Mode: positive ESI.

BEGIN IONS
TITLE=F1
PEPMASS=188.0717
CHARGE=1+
84.9608 86
96.0472 62
109.0680 106
115.0575 134
117.0576 271 C8H7N+•
118.0658 383 C8H8N+
135.0474 72
142.0669 82
142.0955 86
143.0742 126 C10H9N+•
144.0797 270
146.0602 853 C9H8NO+
147.0591 125
188.0705 999 C11H10NO2+ (precursor)
END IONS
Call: The ion is C11H10NO2+. Likely class: Indoles and derivatives. Confidence 0.99. It comes off at 2.5 min.

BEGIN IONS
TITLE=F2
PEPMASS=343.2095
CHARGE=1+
105.0344 106 C7H5O+
163.0762 181 C10H11O2+
183.0998 999 C8H16NaO3+
END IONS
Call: The ion is C16H32NaO6+. Confidence 0.97. It comes off at 2.6 min.

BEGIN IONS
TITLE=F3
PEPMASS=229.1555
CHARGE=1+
86.0969 569 C5H12N+
116.0712 999 C5H10NO2+
117.0744 106
130.1215 45
149.0601 130
182.1549 43
229.1552 369 C11H21N2O3+ (precursor)
END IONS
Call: Likely formula C11H20N2O3 ([M+H]+, ion C11H21N2O3+). Likely class: Carboxylic acids and derivatives. Confidence 0.94. It comes off at 2.6 min.
Candidates for C11H20N2O3 [M+H]+, with the chance of each: H-Ile-Pro-OH, CCC(C)C(N)C(=O)N1CCCC1C(=O)O 19%; Leucylproline, CC(C)CC(N)C(=O)N1CCCC1C(=O)O 14%; not listed 67%

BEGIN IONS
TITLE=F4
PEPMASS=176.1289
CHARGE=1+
81.0713 41
95.0845 67
97.0649 422 C6H9O+
99.0808 47 C6H11O+
123.0828 44
141.0916 999 C8H13O2+
159.1011 252 C8H15O3+
END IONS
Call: Likely formula C8H14O3 ([M+NH4]+, ion C8H18NO3+). Confidence 0.93. It comes off at 2.7 min.

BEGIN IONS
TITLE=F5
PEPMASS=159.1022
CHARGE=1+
78.0057 40
81.0703 113 C6H9+
95.0854 154 C7H11+
97.0647 747 C6H9O+
99.0807 54 C6H11O+
113.0969 62 C7H13O+
113.9649 43
123.0807 173 C8H11O+
141.0912 999 C8H13O2+
142.0995 95
END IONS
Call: The ion is C8H15O3+. Confidence 1.00. Possibly an in-source product of F4. It comes off at 2.7 min.

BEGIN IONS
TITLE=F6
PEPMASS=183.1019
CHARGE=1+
93.0699 139 C7H9+
95.0846 166
97.0648 321 C6H9O+
97.9688 178
99.0437 204 C5H7O2+
123.0812 327 C8H11O+
125.0592 631 C7H9O2+
137.0965 256 C9H13O+
141.0904 108 C8H13O2+
147.0811 137 C10H11O+
155.1070 232 C9H15O2+
159.9704 142
165.0910 622 C10H13O2+
183.1023 999 C10H15O3+ (precursor)
END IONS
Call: The ion is C10H15O3+. Confidence 1.00. It comes off at 2.7 min.

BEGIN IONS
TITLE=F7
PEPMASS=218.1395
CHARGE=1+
91.0551 61 C7H7+
95.0851 100 C7H11+
97.0650 61 C6H9O+
99.0453 440 C5H7O2+
105.0328 84 C7H5O+
115.0541 75 C9H7+
137.0958 82 C9H13O+
141.0906 120 C8H13O2+
155.1082 113 C9H15O2+
165.0916 272 C10H13O2+
181.1197 89
183.1028 999 C10H15O3+
184.1050 98
201.1143 104
END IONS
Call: Likely formula C10H16O4 ([M+NH4]+, ion C10H20NO4+). Confidence 0.94. It comes off at 2.7 min.
Candidates for C10H16O4 [M+NH4]+, with the chance of each: 6,9-dioxo-decanoic acid, CC(=O)CCC(=O)CCCCC(=O)O 17%; not listed 83%

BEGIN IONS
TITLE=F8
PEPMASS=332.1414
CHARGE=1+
149.0602 63 C9H9O2+
189.0457 31 C10H6FN2O+
203.0626 82 C11H8FN2O+
204.0686 55 C14H8N2+•
205.0777 53
231.0573 111 C12H8FN2O2+
231.0927 47
245.1092 211
246.1121 28
268.1458 29
288.1521 526 C16H19FN3O+
289.1551 99
314.1307 63 C17H17FN3O2+
332.1419 999 C17H19FN3O3+ (precursor)
END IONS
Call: Likely formula C17H18FN3O3 ([M+H]+, ion C17H19FN3O3+). Likely class: Quinolines and derivatives. Confidence 0.95. It comes off at 2.8 min.

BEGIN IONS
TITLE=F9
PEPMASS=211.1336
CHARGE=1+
77.0416 133
95.0503 999 C6H7O+
96.0553 164
99.0440 789 C5H7O2+
105.0331 625 C7H5O+
109.0662 131
125.9850 177
135.0790 190
149.0598 905 C9H9O2+
151.1152 262
152.1195 131
153.0915 680 C9H13O2+
169.1218 431 C10H17O2+
170.1271 131
END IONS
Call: Likely formula C12H18O3 ([M+H]+, ion C12H19O3+). Confidence 0.91. It comes off at 2.8 min.

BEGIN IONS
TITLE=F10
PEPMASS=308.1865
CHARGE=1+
77.0383 57 C6H5+
79.0547 90 C6H7+
93.0687 68
99.0434 57 C5H7O2+
103.0548 81 C8H7+
121.0648 999 C8H9O+
122.0667 90
137.0446 259
148.0774 283
178.0827 74
194.0807 371 C10H12NO3+
209.1188 60 C12H17O3+
290.2055 60
308.1827 128
END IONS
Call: Likely formula C17H25NO4 ([M+H]+, ion C17H26NO4+). Likely class: Carboxylic acids and derivatives. Confidence 0.90. It comes off at 3.0 min.
Candidates for C17H25NO4 [M+H]+, with the chance of each: CCCCCC(=O)CC(NCCc1ccc(O)cc1)C(=O)O (in silico) 17%; not listed 83%

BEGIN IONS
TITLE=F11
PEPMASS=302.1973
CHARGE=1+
86.0237 111 C3H4NO2+
96.0818 54 C6H10N+
97.1023 42 C7H13+
112.1139 59
125.0603 70 C7H9O2+
132.0295 554 C4H6NO4+
133.0334 47
142.0872 186 C7H12NO2+
143.0701 47 C7H11O3+
158.1183 82 C8H16NO2+
188.0932 999 C8H14NO4+
256.1904 518 C14H26NO3+
257.2010 103
302.1992 191 C15H28NO5+ (precursor)
END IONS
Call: Likely formula C15H27NO5 ([M+H]+, ion C15H28NO5+). Likely class: Carboxylic acids and derivatives. Confidence 0.94. It comes off at 3.1 min.

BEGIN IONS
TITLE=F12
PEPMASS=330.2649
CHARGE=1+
81.0696 54 C6H9+
95.0856 116 C7H11+
105.0341 93 C7H5O+
107.0501 59 C7H7O+
121.1001 68
128.1439 49 C8H18N+
130.1230 999 C7H16NO+
144.1409 56
149.0593 679 C9H9O2+
150.0653 42
203.1248 40
295.2258 128 C18H31O3+
312.2579 52
330.2625 134 C18H36NO4+ (precursor)
END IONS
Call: The ion is C18H36NO4+. Confidence 0.97. It comes off at 3.3 min.

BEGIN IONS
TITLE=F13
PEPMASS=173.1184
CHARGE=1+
84.9655 52
85.0295 45 C4H5O2+
93.0683 70
95.0857 383 C7H11+
99.0807 43 C6H11O+
109.1018 124 C8H13+
111.0792 40
119.0857 65 C9H11+
137.0986 200
155.1069 999 C9H15O2+
156.1112 56
END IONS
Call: Likely formula C9H16O3 ([M+H]+, ion C9H17O3+). Confidence 0.94. It comes off at 3.4 min.
Candidates for C9H16O3 [M+H]+, with the chance of each: 4-oxononanoic acid, CCCCCC(=O)CCC(=O)O 20%; 6-(2-hydroxybutyl)oxan-2-one, CCC(O)CC1CCCC(=O)O1 6%; not listed 74%

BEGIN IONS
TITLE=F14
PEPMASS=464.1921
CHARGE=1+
89.0591 115 C4H9O2+
105.0341 201 C7H5O+
125.0970 43 C8H13O+
149.0234 354 C8H5O3+
149.0609 999 C9H9O2+
150.0642 74
193.0879 184
220.2055 60 C15H26N+
238.2176 57
249.1533 54
END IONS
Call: Likely formula C23H26O9 ([M+NH4]+, ion C23H30NO9+). Likely class: Benzene and substituted derivatives. Confidence 0.94. It comes off at 3.9 min.
Candidates for C23H26O9 [M+NH4]+, with the chance of each: O=C(OCCOCCOC(=O)c1ccccc1C(=O)OCCOCCO)c1ccccc1 (in silico) 23%; not listed 77%

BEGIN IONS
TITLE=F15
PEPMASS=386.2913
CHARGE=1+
81.0691 42 C6H9+
83.0864 34 C6H11+
85.0273 43
95.0860 156 C7H11+
97.1003 24
99.0452 23 C5H7O2+
105.0704 222 C8H9+
106.0738 36
109.1018 88 C8H13+
123.1193 27
165.1665 70
183.1749 67 C12H23O+
327.2194 32 C18H31O5+
386.2919 999 C21H40NO5+ (precursor)
END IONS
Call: The ion is C21H40NO5+. Confidence 0.93. It comes off at 4.0 min.

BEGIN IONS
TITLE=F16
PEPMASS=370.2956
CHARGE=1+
83.0862 64 C6H11+
85.0284 482 C4H5O2+
98.9797 41
131.0859 50 C10H11+
144.0975 63
157.0924 47
165.0554 37 C9H9O3+
175.1086 54
180.9895 47
199.0072 69
311.2245 98 C18H31O4+
321.1225 39
341.0465 42
370.2988 999 C21H40NO4+ (precursor)
END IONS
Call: The ion is C21H40NO4+. Confidence 0.98. It comes off at 4.5 min.

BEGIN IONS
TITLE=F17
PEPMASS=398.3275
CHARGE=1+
85.0280 600 C4H5O2+
95.0855 52 C7H11+
129.0726 39
129.0866 35
149.0574 42
179.0024 60
219.2104 43 C16H27+
249.0762 37
254.9891 38
267.0676 37
327.1538 37
339.2561 92 C20H35O4+
363.2534 41
398.3292 999 C23H44NO4+ (precursor)
END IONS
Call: The ion is C23H44NO4+. Likely class: Fatty Acyls. Confidence 0.98. It comes off at 5.0 min.

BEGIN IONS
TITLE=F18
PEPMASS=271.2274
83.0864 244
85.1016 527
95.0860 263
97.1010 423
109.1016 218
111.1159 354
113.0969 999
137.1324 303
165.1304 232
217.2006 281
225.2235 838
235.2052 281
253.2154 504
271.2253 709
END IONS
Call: No annotation. It comes off at 5.4 min.

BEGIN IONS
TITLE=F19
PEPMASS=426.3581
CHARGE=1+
80.0529 46
85.0278 669 C4H5O2+
89.0603 151
105.0366 80
121.1009 45 C9H13+
133.0867 148
163.0778 71
215.0244 59
305.0782 54
323.0846 76
337.2115 49
399.1131 112
424.2733 145
426.3576 999 C25H48NO4+ (precursor)
END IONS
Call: The ion is C25H48NO4+. Likely class: Fatty Acyls. Confidence 0.99. It comes off at 5.6 min.

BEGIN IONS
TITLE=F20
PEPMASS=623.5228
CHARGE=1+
323.2563 999 C18H36NaO3+
324.2603 211
620.4422 274
621.4481 98
END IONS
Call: The ion is C36H72NaO6+. Likely class: Fatty Acyls. Confidence 0.97. It comes off at 5.9 min.

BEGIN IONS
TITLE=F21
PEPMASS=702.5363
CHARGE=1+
85.1001 292
89.0598 979 C4H9O2+
131.0696 158
133.0863 999 C6H13O3+
134.0903 175
177.1145 870 C11H15NO+•
183.2127 204
221.1403 455 C10H21O5+
271.2736 167
315.2915 263 C19H39O3+
385.1829 167
685.5099 760 C35H73O12+
686.5068 164 C34H72NO12+
702.5333 904 C35H76NO12+ (precursor)
END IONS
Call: The ion is C35H76NO12+. Likely class: Organooxygen compounds. Confidence 0.98. It comes off at 6.3 min.

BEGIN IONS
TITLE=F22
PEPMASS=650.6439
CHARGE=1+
82.0687 57
152.0462 52
264.2712 999
265.2694 86
282.2803 143 C18H36NO+
292.3037 53
337.1094 191
338.1077 80
602.6262 59 C41H80NO+
614.6153 65
615.6232 57
632.6384 201 C42H82NO2+
633.6323 127
634.6617 49
END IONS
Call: [M+H]+ of Cer 18:1;O2/24:0, C42H83NO3 (rule-based lipid annotation). It comes off at 8.5 min.

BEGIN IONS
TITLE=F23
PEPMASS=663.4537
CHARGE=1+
251.0465 123
327.0760 430
383.1454 322
384.1441 123
439.2030 311 C26H32O4P+
440.2105 128 C26H33O4P+•
495.2665 391 C30H40O4P+
496.2672 113
551.3304 534 C34H48O4P+
552.3336 134
607.3950 999 C38H56O4P+
608.3972 436
609.3925 84
663.4514 745 C42H64O4P+ (precursor)
END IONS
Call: Tentative: Tris(2,4-di-tert-butylphenyl)phosphate (C42H63O4P, [M+H]+), CC(C)(C)c1ccc(OP(=O)(Oc2ccc(C(C)(C)C)cc2C(C)(C)C)Oc2ccc(C(C)(C)C)cc2C(C)(C)C)c(C(C)(C)C)c1, or a close isomer. (Organic acids and derivatives / Organic phosphoric acids and derivatives). It comes off at 9.2 min.

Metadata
Sample origin: Homo sapiens
MS platform: maXis
This injection: extract: 90% EtOH; clinical group: born by C-section; treatment: antibiotic use within <1 week; material: stool
Project: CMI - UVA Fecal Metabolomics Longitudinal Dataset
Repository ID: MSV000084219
